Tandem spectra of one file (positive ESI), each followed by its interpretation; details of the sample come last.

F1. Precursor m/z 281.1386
83.0493:0.39 <C5H7O+> / 83.0856:0.15 <C6H11+> / 97.0648:0.16 <C6H9O+> / 107.0855:0.17 <C8H11+> / 109.0648:0.29 <C7H9O+> / 109.1012:0.78 <C8H13+> / 111.0440:0.75 <C6H7O2+> / 111.0804:0.63 <C7H11O+> / 113.0233:0.35 <C5H5O3+> / 127.1117:0.36 <C8H15O+> / 133.1011:0.20 <C10H13+> / 137.0233:0.23 <C7H5O3+> / 144.0655:0.18 / 153.0910:0.15 <C9H13O2+> / 153.1274:0.24 <C10H17O+> / 161.0961:0.15 <C11H13O+> / 175.1117:0.17 <C12H15O+> / 179.1066:0.16 <C11H15O2+> / 203.1064:0.21 <C13H15O2+ (loss of C2H6O3)> / 205.0858:0.16 <C12H13O3+ (loss of C3H8O2)> / 207.0651:0.41 <C11H11O4+ (loss of C4H10O)> / 217.1224:0.21 <C14H17O2+ (loss of CH2O2 + H2O)> / 221.1172:0.54 <C13H17O3+ (loss of C2H4O2)> / 235.1322:0.20 <C14H19O3+ (loss of CH2O2)> / 245.1172:0.29 <C15H17O3+ (loss of 2 H2O)> / 263.1279:1.00 <C15H19O4+ (loss of H2O)> / 263.1639:0.19 / 281.1383:0.45 <C15H21O5+ precursor>
ID: Ion C15H21O5+, likely [M+H]+ of C15H20O5; structure open. Confidence 0.85. RT = 5.2 min

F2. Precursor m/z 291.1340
124.0756:0.05 <C7H10NO+> / 136.0392:0.02 <C7H6NO2+> / 137.0233:0.02 <C7H5O3+> / 138.0912:0.09 <C8H12NO+> / 140.0704:0.08 <C7H10NO2+> / 152.0706:0.03 <C8H10NO2+> / 154.0498:0.13 <C7H8NO3+> / 196.0603:0.03 <C9H10NO4+ (loss of C6H9N)> / 200.1071:0.05 <C13H14NO+ (loss of C2H5NO3)> / 216.1028:0.04 <C13H14NO2+ (loss of C2H5NO2)> / 218.1177:0.04 <C13H16NO2+ (loss of C2H3NO2)> / 227.0826:0.02 / 227.1180:0.03 <C14H15N2O+ (loss of CH2O2 + H2O)> / 228.1021:0.26 <C14H14NO2+ (loss of CH5NO2)> / 229.1101:0.03 <C14H15NO2+•> / 231.1149:0.03 / 242.1048:0.07 <C14H14N2O2+•> / 243.1128:0.10 <C14H15N2O2+ (loss of CH4O2)> / 244.1199:0.05 <C14H16N2O2+•> / 245.1288:0.17 <C14H17N2O2+ (loss of CH2O2)> / 246.1124:0.15 <C14H16NO3+ (loss of CH3NO)> / 255.1129:0.09 <C15H15N2O2+ (loss of 2 H2O)> / 256.0968:0.03 <C15H14NO3+ (loss of H2O + NH3)> / 260.1154:0.02 / 261.1233:0.04 <C14H17N2O3+ (loss of CH2O)> / 273.1234:0.23 <C15H17N2O3+ (loss of H2O)> / 274.1073:0.14 <C15H16NO4+ (loss of NH3)> / 291.1339:1.00 <C15H19N2O4+ precursor>
ID: Ion C15H19N2O4+, likely [M+H]+ of C15H18N2O4; structure open. Confidence 0.81. RT = 5.2 min

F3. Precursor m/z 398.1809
171.1163:0.11 <C13H15+> / 215.1062:0.11 <C14H15O2+> / 227.1426:0.11 <C16H19O+> / 229.1222:0.13 <C15H17O2+> / 243.1381:0.17 <C16H19O2+> / 257.1174:0.20 <C16H17O3+> / 271.1328:0.24 <C17H19O3+> / 273.1482:0.14 <C17H21O3+> / 275.1279:0.17 <C16H19O4+> / 285.1119:0.13 <C17H17O4+> / 289.1433:0.22 <C17H21O4+> / 299.1279:0.31 <C18H19O4+ (loss of CH9NO4)> / 299.1639:0.17 / 301.1436:0.12 <C18H21O4+ (loss of CH7NO4)> / 303.1229:0.17 <C17H19O5+ (loss of C2H9NO3)> / 317.1384:0.56 <C18H21O5+ (loss of CH7NO3)> / 317.1744:0.13 / 321.1331:0.14 <C17H21O6+ (loss of C2H7NO2)> / 327.1223:0.14 <C19H19O5+ (loss of H9NO3)> / 327.1593:0.16 / 335.1488:0.44 <C18H23O6+ (loss of CH5NO2)> / 345.1332:0.56 <C19H21O6+ (loss of 2 H2O + NH3)> / 345.1703:0.34 / 349.1291:0.11 <C18H21O7+ (loss of CH7NO)> / 363.1436:1.00 <C19H23O7+ (loss of H2O + NH3)> / 363.1815:0.26 / 381.1537:0.71 <C19H25O8+ (loss of NH3)> / 398.1830:0.21 <C19H28NO8+ precursor>
ID: Ion C19H28NO8+, likely [M+NH4]+ of C19H24O8; structure open. Confidence 0.98. RT = 5.2 min

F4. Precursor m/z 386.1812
109.0648:0.11 <C7H9O+> / 203.1066:0.13 <C13H15O2+> / 217.1221:0.12 <C14H17O2+> / 231.1017:0.13 / 231.1376:0.12 <C15H19O2+> / 241.1226:0.11 <C16H17O2+> / 245.1170:0.20 <C15H17O3+> / 259.1333:0.22 <C16H19O3+> / 263.1283:0.14 <C15H19O4+> / 273.1125:0.15 <C16H17O4+> / 277.1440:0.17 <C16H21O4+> / 287.1284:0.33 <C17H19O4+ (loss of CH9NO4)> / 287.1641:0.11 / 291.1236:0.21 <C16H19O5+ (loss of C2H9NO3)> / 305.1389:0.58 <C17H21O5+ (loss of CH7NO3)> / 305.1749:0.13 / 309.1336:0.16 <C16H21O6+ (loss of C2H7NO2)> / 315.1231:0.19 <C18H19O5+ (loss of H9NO3)> / 315.1596:0.13 / 319.1186:0.12 / 323.1497:0.40 <C17H23O6+ (loss of CH5NO2)> / 333.1339:0.55 <C18H21O6+ (loss of 2 H2O + NH3)> / 333.1704:0.19 / 337.1294:0.14 / 351.1069:0.12 / 351.1446:1.00 <C18H23O7+ (loss of H2O + NH3)> / 351.1811:0.20 / 369.1553:0.50 <C18H25O8+ (loss of NH3)>
ID: Ion C18H28NO8+, likely [M+NH4]+ of C18H24O8; structure open. Confidence 0.99. RT = 5.2 min

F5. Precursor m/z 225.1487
81.0700:0.04 <C6H9+> / 83.0856:0.02 / 85.0285:1.00 <C4H5O2+> / 95.0855:0.04 / 99.0440:0.30 <C5H7O2+> / 105.0698:0.02 / 107.0854:0.16 <C8H11+> / 109.0647:0.10 <C7H9O+> / 109.1011:0.03 / 119.0854:0.02 / 121.1011:0.10 <C9H13+> / 123.0804:0.07 <C8H11O+> / 123.1167:0.61 <C9H15+> / 125.0960:0.08 <C8H13O+> / 137.0960:0.03 / 139.1116:0.05 <C9H15O+ (loss of C4H6O2)> / 147.1167:0.03 / 149.0960:0.09 <C10H13O+ (loss of C3H8O2)> / 151.0753:0.11 <C9H11O2+ (loss of C4H10O)> / 165.0909:0.02 / 165.1273:0.05 <C11H17O+ (loss of C2H4O2)> / 167.1066:0.16 <C10H15O2+ (loss of C3H6O)> / 183.1378:0.13 <C11H19O2+ (loss of C2H2O)> / 189.1271:0.02 / 207.1378:0.81 <C13H19O2+ (loss of H2O)> / 225.1484:0.25 <C13H21O3+ precursor>
ID: The ion is C13H21O3+. Confidence 1.00. RT = 5.2 min

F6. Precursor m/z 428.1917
241.1229:0.16 / 255.1381:0.14 <C17H19O2+> / 273.1123:0.15 / 283.1329:0.20 <C18H19O3+> / 287.1274:0.22 <C17H19O4+> / 301.1070:0.13 <C17H17O5+> / 301.1432:0.27 <C18H21O4+> / 305.1385:0.17 <C17H21O5+> / 311.1276:0.14 <C19H19O4+> / 315.1226:0.22 <C18H19O5+> / 319.1539:0.18 <C18H23O5+> / 329.1381:0.39 <C19H21O5+ (loss of CH9NO4)> / 329.1754:0.14 / 333.1332:0.25 <C18H21O6+ (loss of C2H9NO3)> / 347.1115:0.17 <C18H19O7+ (loss of C2H11NO2)> / 347.1489:0.57 <C19H23O6+ (loss of CH7NO3)> / 351.1438:0.21 <C18H23O7+ (loss of C2H7NO2)> / 357.1325:0.29 <C20H21O6+ (loss of H9NO3)> / 357.1707:0.16 / 361.1284:0.19 <C19H21O7+ (loss of CH9NO2)> / 365.1213:0.13 / 365.1600:0.34 <C19H25O7+ (loss of CH5NO2)> / 375.1435:0.57 <C20H23O7+ (loss of 2 H2O + NH3)> / 375.1820:0.20 / 379.1395:0.14 <C19H23O8+ (loss of CH7NO)> / 393.1145:0.15 / 393.1544:1.00 <C20H25O8+ (loss of H2O + NH3)> / 411.1669:0.43
ID: Ion C20H30NO9+, likely [M+NH4]+ of C20H26O9; structure open. Confidence 0.98. RT = 5.2 min

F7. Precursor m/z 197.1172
79.0544:0.03 <C6H7+> / 81.0700:0.04 <C6H9+> / 91.0541:0.06 <C7H7+> / 93.0699:0.10 <C7H9+> / 95.0491:0.13 <C6H7O+> / 95.0855:0.06 <C7H11+> / 105.0698:0.09 <C8H9+ (loss of C3H8O3)> / 107.0855:0.31 <C8H11+ (loss of C3H6O3)> / 109.0647:0.07 <C7H9O+ (loss of C4H8O2)> / 109.1011:0.18 <C8H13+ (loss of C3H4O3)> / 119.0854:0.06 <C9H11+ (loss of C2H6O3)> / 121.0647:0.05 <C8H9O+ (loss of C3H8O2)> / 123.0441:0.03 <C7H7O2+ (loss of C4H10O)> / 123.0804:0.06 <C8H11O+ (loss of C3H6O2)> / 123.1167:0.05 <C9H15+ (loss of C2H2O3)> / 125.0960:0.03 / 133.1011:0.30 <C10H13+ (loss of CH2O2 + H2O)> / 135.1167:0.40 <C10H15+ (loss of CH2O3)> / 137.0596:0.19 <C8H9O2+ (loss of C3H8O)> / 137.0959:0.18 <C9H13O+ (loss of C2H4O2)> / 139.0752:0.06 / 141.0546:0.04 / 151.0753:0.06 <C9H11O2+ (loss of C2H6O)> / 151.1117:0.13 <C10H15O+ (loss of CH2O2)> / 155.1065:0.19 / 161.0960:0.25 <C11H13O+ (loss of 2 H2O)> / 179.1065:1.00 <C11H15O2+ (loss of H2O)> / 197.1170:0.84 <C11H17O3+ precursor>
ID: [M+H]+ of Loliolide (C11H16O3); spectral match. CC1(C)CC(O)CC2(C)OC(=O)C=C12. RT = 5.3 min

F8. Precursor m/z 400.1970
89.0597:0.24 <C4H9O2+> / 117.0909:0.37 <C6H13O2+> / 119.0854:0.16 <C9H11+> / 127.0317:0.21 / 141.0471:0.23 / 147.0802:0.17 <C10H11O+> / 179.1667:0.32 / 216.0800:0.36 <C16H10N+> / 217.1219:0.17 <C14H17O2+> / 259.1330:0.23 <C16H19O3+> / 273.1488:0.26 <C17H21O3+> / 283.1326:0.16 <C18H19O3+> / 287.1280:0.22 <C17H19O4+> / 301.1436:0.47 <C18H21O4+ (loss of CH9NO4)> / 305.1386:0.24 <C17H21O5+ (loss of C2H9NO3)> / 319.1175:0.27 <C17H19O6+ (loss of C2H11NO2)> / 319.1543:0.53 <C18H23O5+ (loss of CH7NO3)> / 329.1383:0.28 <C19H21O5+ (loss of H9NO3)> / 337.1278:0.32 <C17H21O7+ (loss of C2H9NO)> / 337.1650:0.33 <C18H25O6+ (loss of CH5NO2)> / 347.1118:0.19 / 347.1493:0.62 <C19H23O6+ (loss of 2 H2O + NH3)> / 347.1861:0.17 / 351.1441:0.16 <C18H23O7+ (loss of CH7NO)> / 365.1219:0.35 / 365.1600:1.00 <C19H25O7+ (loss of H2O + NH3)> / 383.1326:0.23 / 383.1703:0.39 <C19H27O8+ (loss of NH3)>
ID: The ion is C19H30NO8+. Confidence 1.00. RT = 5.3 min

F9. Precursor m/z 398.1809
119.0855:0.20 <C9H11+> / 127.0323:0.69 / 128.0403:0.20 / 129.0478:0.17 / 141.0478:0.66 / 143.0258:0.20 / 147.0803:0.23 <C10H11O+> / 155.0257:0.23 / 170.0746:0.26 / 172.0900:0.16 / 183.0569:0.58 / 185.0378:0.31 / 216.0801:1.00 <C16H10N+> / 271.1325:0.20 <C17H19O3+> / 275.1266:0.16 / 289.1430:0.21 <C17H21O4+> / 299.1275:0.21 <C18H19O4+ (loss of CH9NO4)> / 299.1635:0.15 / 303.1223:0.17 <C17H19O5+ (loss of C2H9NO3)> / 317.1378:0.44 <C18H21O5+ (loss of CH7NO3)> / 327.1218:0.15 <C19H19O5+ (loss of H9NO3)> / 335.1481:0.39 <C18H23O6+ (loss of CH5NO2)> / 345.1325:0.40 <C19H21O6+ (loss of 2 H2O + NH3)> / 345.1699:0.27 / 363.1432:0.88 <C19H23O7+ (loss of H2O + NH3)> / 363.1813:0.27 / 381.1537:0.62 <C19H25O8+ (loss of NH3)> / 398.1780:0.21 <C19H28NO8+ precursor>
ID: The ion is C19H28NO8+. Confidence 0.99. RT = 5.3 min

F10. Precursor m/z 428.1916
109.0647:0.14 <C7H9O+> / 135.0804:0.18 <C9H11O+> / 241.1224:0.17 / 245.1157:0.15 / 259.1332:0.16 <C16H19O3+> / 269.1176:0.16 <C17H17O3+> / 283.1328:0.16 <C18H19O3+> / 287.1278:0.22 <C17H19O4+> / 301.1436:0.27 <C18H21O4+> / 305.1382:0.16 <C17H21O5+> / 311.1276:0.15 <C19H19O4+> / 315.1223:0.23 <C18H19O5+> / 319.1541:0.21 <C18H23O5+> / 329.1385:0.39 <C19H21O5+ (loss of CH9NO4)> / 329.1746:0.16 / 333.1333:0.30 <C18H21O6+ (loss of C2H9NO3)> / 347.1490:0.55 <C19H23O6+ (loss of CH7NO3)> / 351.1438:0.21 <C18H23O7+ (loss of C2H7NO2)> / 357.1332:0.18 <C20H21O6+ (loss of H9NO3)> / 357.1704:0.15 / 365.1597:0.39 <C19H25O7+ (loss of CH5NO2)> / 375.1436:0.61 <C20H23O7+ (loss of 2 H2O + NH3)> / 375.1821:0.23 / 379.1383:0.22 <C19H23O8+ (loss of CH7NO)> / 393.1542:1.00 <C20H25O8+ (loss of H2O + NH3)> / 393.1927:0.19 / 411.1653:0.47 <C20H27O9+ (loss of NH3)> / 428.1920:0.23 <C20H30NO9+ precursor>
ID: Ion C20H30NO9+, likely [M+NH4]+ of C20H26O9; structure open. Confidence 0.98. RT = 5.4 min

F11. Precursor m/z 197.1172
83.0857:0.06 <C6H11+> / 85.1013:0.08 <C6H13+> / 93.0699:0.04 <C7H9+> / 95.0491:0.02 / 95.0855:0.02 / 97.0648:0.03 / 107.0855:0.19 <C8H11+ (loss of C3H6O3)> / 109.1012:0.28 <C8H13+ (loss of C3H4O3)> / 111.0804:0.05 <C7H11O+ (loss of C4H6O2)> / 119.0855:0.02 / 121.0648:0.02 / 125.0961:0.17 <C8H13O+ (loss of C3H4O2)> / 127.1116:0.03 / 133.1011:0.05 <C10H13+ (loss of CH2O2 + H2O)> / 135.1167:0.07 <C10H15+ (loss of CH2O3)> / 137.0598:0.02 / 137.0960:0.04 <C9H13O+ (loss of C2H4O2)> / 139.0752:0.07 <C8H11O2+ (loss of C3H6O)> / 153.0909:0.02 / 155.1066:1.00 <C9H15O2+ (loss of C2H2O)> / 161.0961:0.05 <C11H13O+ (loss of 2 H2O)> / 179.1066:0.14 <C11H15O2+ (loss of H2O)> / 197.1171:0.52 <C11H17O3+ precursor>
ID: The ion is C11H17O3+. Confidence 1.00. RT = 5.4 min

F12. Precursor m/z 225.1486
81.0701:0.18 <C6H9+> / 85.0285:0.55 <C4H5O2+> / 95.0855:0.21 <C7H11+> / 99.0441:0.33 <C5H7O2+> / 105.0699:0.25 <C8H9+> / 107.0856:0.39 <C8H11+> / 109.0648:0.29 <C7H9O+> / 109.1012:0.40 <C8H13+> / 119.0855:0.30 <C9H11+> / 121.1011:0.32 <C9H13+> / 123.0804:0.48 <C8H11O+> / 123.1167:0.26 <C9H15+> / 133.0647:0.19 / 133.1010:0.18 <C10H13+ (loss of C3H8O3)> / 137.0961:0.26 <C9H13O+ (loss of C4H8O2)> / 147.0805:0.24 <C10H11O+ (loss of C3H10O2)> / 149.0961:0.38 <C10H13O+ (loss of C3H8O2)> / 151.0754:0.32 <C9H11O2+ (loss of C4H10O)> / 151.1118:0.20 <C10H15O+ (loss of C3H6O2)> / 161.0961:0.24 <C11H13O+ (loss of C2H8O2)> / 161.1325:0.18 <C12H17+ (loss of CH2O2 + H2O)> / 165.0909:0.38 <C10H13O2+ (loss of C3H8O)> / 179.1066:1.00 <C11H15O2+ (loss of C2H6O)> / 189.1274:0.32 <C13H17O+ (loss of 2 H2O)> / 193.0848:0.19 / 207.1017:0.34 / 207.1380:0.69 <C13H19O2+ (loss of H2O)> / 225.1460:0.32 <C13H21O3+ precursor>
ID: Ion C13H21O3+, likely [M+H]+ of C13H20O3; structure open. Confidence 0.92. RT = 5.4 min

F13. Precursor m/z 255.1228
83.0493:0.07 <C5H7O+> / 101.0233:0.14 <C4H5O3+> / 107.0855:0.42 <C8H11+> / 109.0648:0.11 <C7H9O+> / 113.0597:0.09 <C6H9O2+> / 121.1011:0.10 <C9H13+> / 125.0961:0.75 <C8H13O+> / 127.0753:0.07 <C7H11O2+> / 135.0803:0.12 <C9H11O+> / 137.0597:0.07 <C8H9O2+> / 149.0961:0.21 <C10H13O+> / 151.0753:0.08 <C9H11O2+> / 153.0547:0.32 <C8H9O3+> / 153.0909:0.66 <C9H13O2+> / 155.0702:0.17 <C8H11O3+> / 163.1116:0.07 <C11H15O+ (loss of C2H4O4)> / 167.1066:0.20 <C10H15O2+ (loss of C3H4O3)> / 177.0910:0.31 <C11H13O2+ (loss of C2H6O3)> / 179.0702:0.10 <C10H11O3+ (loss of C3H8O2)> / 191.1065:0.17 <C12H15O2+ (loss of CH2O2 + H2O)> / 195.1014:0.60 <C11H15O3+ (loss of C2H4O2)> / 197.0807:0.08 <C10H13O4+ (loss of C3H6O)> / 209.1169:0.10 <C12H17O3+ (loss of CH2O2)> / 213.0761:0.11 <C10H13O5+ (loss of C3H6)> / 213.1120:1.00 <C11H17O4+ (loss of C2H2O)> / 219.1017:0.21 <C13H15O3+ (loss of 2 H2O)> / 237.1121:0.24 <C13H17O4+ (loss of H2O)> / 255.1225:0.32 <C13H19O5+ precursor>
ID: Ion C13H19O5+, likely [M+H]+ of C13H18O5; structure open. Confidence 0.77. RT = 5.4 min

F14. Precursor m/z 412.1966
83.0493:0.13 <C5H7O+> / 120.0807:0.17 / 198.0760:0.18 <C9H12NO4+> / 229.1220:0.14 <C15H17O2+> / 243.1383:0.13 <C16H19O2+> / 253.1229:0.13 <C17H17O2+> / 271.1328:0.20 <C17H19O3+> / 285.1483:0.25 <C18H21O3+> / 289.1436:0.15 <C17H21O4+> / 295.1334:0.14 <C19H19O3+> / 299.1277:0.18 <C18H19O4+> / 303.1224:0.16 <C17H19O5+> / 303.1589:0.17 <C18H23O4+> / 313.1436:0.37 <C19H21O4+ (loss of CH9NO4)> / 317.1385:0.24 <C18H21O5+ (loss of C2H9NO3)> / 331.1174:0.19 <C18H19O6+ (loss of C2H11NO2)> / 331.1541:0.53 <C19H23O5+ (loss of CH7NO3)> / 335.1497:0.15 <C18H23O6+ (loss of C2H7NO2)> / 341.1380:0.21 <C20H21O5+ (loss of H9NO3)> / 349.1275:0.19 <C18H21O7+ (loss of C2H9NO)> / 349.1650:0.38 <C19H25O6+ (loss of CH5NO2)> / 359.1490:0.63 <C20H23O6+ (loss of 2 H2O + NH3)> / 359.1860:0.13 / 377.1212:0.27 / 377.1597:1.00 <C20H25O7+ (loss of H2O + NH3)> / 395.1316:0.24 / 395.1709:0.52 <C20H27O8+ (loss of NH3)> / 412.2017:0.26
ID: Ion C20H30NO8+, likely [M+NH4]+ of C20H26O8; structure open. Confidence 0.96. RT = 5.4 min

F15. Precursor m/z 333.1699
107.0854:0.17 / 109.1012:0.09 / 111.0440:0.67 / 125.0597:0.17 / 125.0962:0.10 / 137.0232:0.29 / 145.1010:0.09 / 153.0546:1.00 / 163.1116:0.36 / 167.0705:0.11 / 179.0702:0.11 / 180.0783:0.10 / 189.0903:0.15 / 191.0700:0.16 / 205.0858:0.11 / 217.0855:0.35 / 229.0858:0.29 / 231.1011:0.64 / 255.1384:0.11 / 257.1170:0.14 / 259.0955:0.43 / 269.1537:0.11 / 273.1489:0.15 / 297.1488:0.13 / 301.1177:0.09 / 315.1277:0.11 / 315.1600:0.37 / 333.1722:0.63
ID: No confident match or formula. RT = 5.5 min

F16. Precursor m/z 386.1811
109.0647:0.13 <C7H9O+> / 187.1116:0.12 <C13H15O+> / 203.1066:0.15 <C13H15O2+> / 217.1224:0.16 <C14H17O2+> / 231.1014:0.15 / 231.1373:0.16 <C15H19O2+> / 245.1172:0.22 <C15H17O3+> / 259.1332:0.25 <C16H19O3+> / 263.1281:0.18 <C15H19O4+> / 273.1125:0.21 <C16H17O4+> / 277.1080:0.13 <C15H17O5+> / 277.1440:0.24 <C16H21O4+> / 287.1281:0.31 <C17H19O4+ (loss of CH9NO4)> / 287.1643:0.17 / 291.1231:0.27 <C16H19O5+ (loss of C2H9NO3)> / 305.1385:0.64 <C17H21O5+ (loss of CH7NO3)> / 305.1750:0.19 / 309.1335:0.16 <C16H21O6+ (loss of C2H7NO2)> / 315.1232:0.20 <C18H19O5+ (loss of H9NO3)> / 315.1596:0.15 / 319.1181:0.16 <C17H19O6+ (loss of CH9NO2)> / 323.1487:0.44 <C17H23O6+ (loss of CH5NO2)> / 333.1337:0.58 <C18H21O6+ (loss of 2 H2O + NH3)> / 333.1701:0.29 / 337.1290:0.20 <C17H21O7+ (loss of CH7NO)> / 351.1442:1.00 <C18H23O7+ (loss of H2O + NH3)> / 351.1813:0.26 / 369.1549:0.57 <C18H25O8+ (loss of NH3)>
ID: Ion C18H28NO8+, likely [M+NH4]+ of C18H24O8; structure open. Confidence 0.98. RT = 5.5 min

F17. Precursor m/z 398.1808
119.0856:0.11 <C9H11+> / 187.1118:0.11 <C13H15O+> / 215.1065:0.13 <C14H15O2+> / 217.1224:0.11 <C14H17O2+> / 229.1223:0.17 <C15H17O2+> / 243.1376:0.15 <C16H19O2+> / 257.1171:0.17 <C16H17O3+> / 271.1328:0.24 <C17H19O3+> / 275.1275:0.18 <C16H19O4+> / 285.1119:0.15 <C17H17O4+> / 285.1485:0.11 <C18H21O3+> / 289.1435:0.25 <C17H21O4+> / 299.1278:0.26 <C18H19O4+ (loss of CH9NO4)> / 299.1641:0.20 / 303.1229:0.19 <C17H19O5+ (loss of C2H9NO3)> / 317.1382:0.59 <C18H21O5+ (loss of CH7NO3)> / 317.1747:0.26 / 321.1331:0.15 <C17H21O6+ (loss of C2H7NO2)> / 327.1227:0.14 <C19H19O5+ (loss of H9NO3)> / 327.1594:0.15 / 335.1487:0.48 <C18H23O6+ (loss of CH5NO2)> / 345.1331:0.50 <C19H21O6+ (loss of 2 H2O + NH3)> / 345.1703:0.34 / 349.1287:0.16 <C18H21O7+ (loss of CH7NO)> / 363.1433:1.00 <C19H23O7+ (loss of H2O + NH3)> / 363.1815:0.39 / 381.1542:0.71 <C19H25O8+ (loss of NH3)> / 381.1921:0.16
ID: The ion is C19H28NO8+. Confidence 1.00. RT = 5.5 min

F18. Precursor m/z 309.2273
81.0700:0.06 <C6H9+> / 97.0284:0.14 <C5H5O2+> / 99.0804:0.07 <C6H11O+> / 115.0753:0.05 <C6H11O2+> / 117.0910:1.00 <C6H13O2+> / 119.0855:0.05 <C9H11+> / 147.0804:0.04 <C10H11O+> / 165.0910:0.05 <C10H13O2+> / 175.0752:0.04 / 175.1329:0.16 <C9H19O3+> / 189.0907:0.05 / 193.0854:0.04 / 199.1116:0.05 / 203.1063:0.05 / 217.1223:0.07 / 221.0806:0.09 / 231.1010:0.05 / 231.1374:0.06 / 245.1176:0.06 / 245.1539:0.08 / 259.1329:0.07 / 263.1270:0.05 / 273.1132:0.04 / 273.1488:0.06 / 277.1434:0.32 / 291.1292:0.11 / 291.1602:0.12 / 309.2261:0.08 <C15H33O6+ precursor>
ID: Ion C15H33O6+, likely [M+H]+ of C15H32O6; structure open. Confidence 0.96. RT = 5.5 min

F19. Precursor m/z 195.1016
79.0544:0.13 <C6H7+> / 83.0493:0.09 <C5H7O+> / 91.0542:0.27 <C7H7+> / 93.0699:0.26 <C7H9+> / 95.0491:0.06 <C6H7O+> / 105.0699:0.28 <C8H9+ (loss of C3H6O3)> / 107.0491:0.08 <C7H7O+ (loss of C4H8O2)> / 107.0855:1.00 <C8H11+ (loss of C3H4O3)> / 109.0648:0.06 <C7H9O+ (loss of C4H6O2)> / 116.0620:0.04 / 117.0698:0.05 <C9H9+ (loss of C2H6O3)> / 119.0854:0.03 / 121.0648:0.06 <C8H9O+ (loss of C3H6O2)> / 121.1011:0.33 <C9H13+ (loss of C2H2O3)> / 123.0440:0.06 <C7H7O2+ (loss of C4H8O)> / 123.0804:0.04 <C8H11O+ (loss of C3H4O2)> / 125.0595:0.04 <C7H9O2+ (loss of C4H6O)> / 129.0697:0.04 <C10H9+ (loss of CH6O3)> / 131.0855:0.32 <C10H11+ (loss of CH2O2 + H2O)> / 134.0725:0.04 / 135.0440:0.17 <C8H7O2+ (loss of C3H8O)> / 135.0803:0.66 <C9H11O+ (loss of C2H4O2)> / 149.0961:0.72 <C10H13O+ (loss of CH2O2)> / 159.0804:0.05 <C11H11O+ (loss of 2 H2O)> / 162.0675:0.12 <C10H10O2+•> / 167.0702:0.14 <C9H11O3+ (loss of C2H4)> / 177.0909:0.60 <C11H13O2+ (loss of H2O)> / 195.1014:0.16 <C11H15O3+ precursor>
ID: The ion is C11H15O3+. Confidence 1.00. RT = 5.5 min

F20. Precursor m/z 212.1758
152.1432:0.42 <C10H18N+ (loss of CH4N2O)> / 170.1537:1.00 <C10H20NO+ (loss of CH2N2)> / 212.1755:0.82 <C11H22N3O+ precursor>
ID: Ion C11H22N3O+, likely [M+H]+ of C11H21N3O; structure open. Confidence 0.82. RT = 5.5 min

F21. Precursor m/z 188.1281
83.0856:0.03 / 88.1121:0.34 <C5H14N+> / 101.0233:0.05 <C4H5O3+ (loss of C5H13N)> / 114.0913:0.65 <C6H12NO+ (loss of C3H6O2)> / 119.0338:0.11 / 125.0961:0.02 / 156.1019:0.22 <C8H14NO2+ (loss of CH4O)> / 170.1173:0.04 <C9H16NO2+ (loss of H2O)> / 174.1124:0.59 <C8H16NO3+ (loss of CH2)> / 188.1280:1.00 <C9H18NO3+ precursor>
ID: Ion C9H18NO3+, likely [M+H]+ of C9H17NO3; structure open. Confidence 0.93. RT = 5.5 min.
Chance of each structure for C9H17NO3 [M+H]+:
0.11 methyl 3-(3-methylbutylamino)-3-oxopropanoate, COC(=O)CC(=O)NCCC(C)C
0.89 something else

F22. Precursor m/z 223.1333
83.0492:0.12 <C5H7O+> / 83.0856:0.35 <C6H11+> / 93.0698:0.12 <C7H9+> / 95.0855:0.19 <C7H11+> / 97.0284:0.29 <C5H5O2+> / 105.0699:0.12 <C8H9+> / 107.0855:1.00 <C8H11+> / 119.0855:0.30 <C9H11+> / 121.1011:0.32 <C9H13+> / 123.0804:0.16 <C8H11O+> / 125.0597:0.14 <C7H9O2+ (loss of C6H10O)> / 125.0960:0.81 <C8H13O+ (loss of C5H6O2)> / 135.0804:0.12 <C9H11O+ (loss of C4H8O2)> / 135.1167:0.22 <C10H15+ (loss of C3H4O3)> / 137.0961:0.14 <C9H13O+ (loss of C4H6O2)> / 145.1011:0.22 <C11H13+ (loss of C2H6O3)> / 147.0804:0.18 <C10H11O+ (loss of C3H8O2)> / 159.1168:0.61 / 163.1117:0.73 <C11H15O+ (loss of C2H4O2)> / 164.0705:0.40 / 165.0909:0.23 / 167.0701:0.18 <C9H11O3+ (loss of C4H8)> / 177.1272:0.32 <C12H17O+ (loss of CH2O2)> / 181.0849:0.11 <C10H13O3+ (loss of C3H6)> / 181.1221:0.40 / 182.0811:0.13 / 205.1222:0.87 <C13H17O2+ (loss of H2O)> / 223.1315:0.92 <C13H19O3+ precursor>
ID: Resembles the [M+H-H2O]+ spectrum of 2-(6-hydroxy-6-methyloctyl)-2H-furan-5-one (CCC(C)(O)CCCCCC1C=CC(=O)O1, m/z 209.1536); the precursor differs by +O -H2. Ion formula C13H19O3+. Treat the relationship as a lead only. RT = 5.5 min

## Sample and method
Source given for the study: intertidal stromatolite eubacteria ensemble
Acquired on: Q Exactive
Material: pool water (dissolved organic matter)
Method: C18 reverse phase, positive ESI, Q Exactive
Setting: marine water
Extract: methanol (100%)
Site: S9
Data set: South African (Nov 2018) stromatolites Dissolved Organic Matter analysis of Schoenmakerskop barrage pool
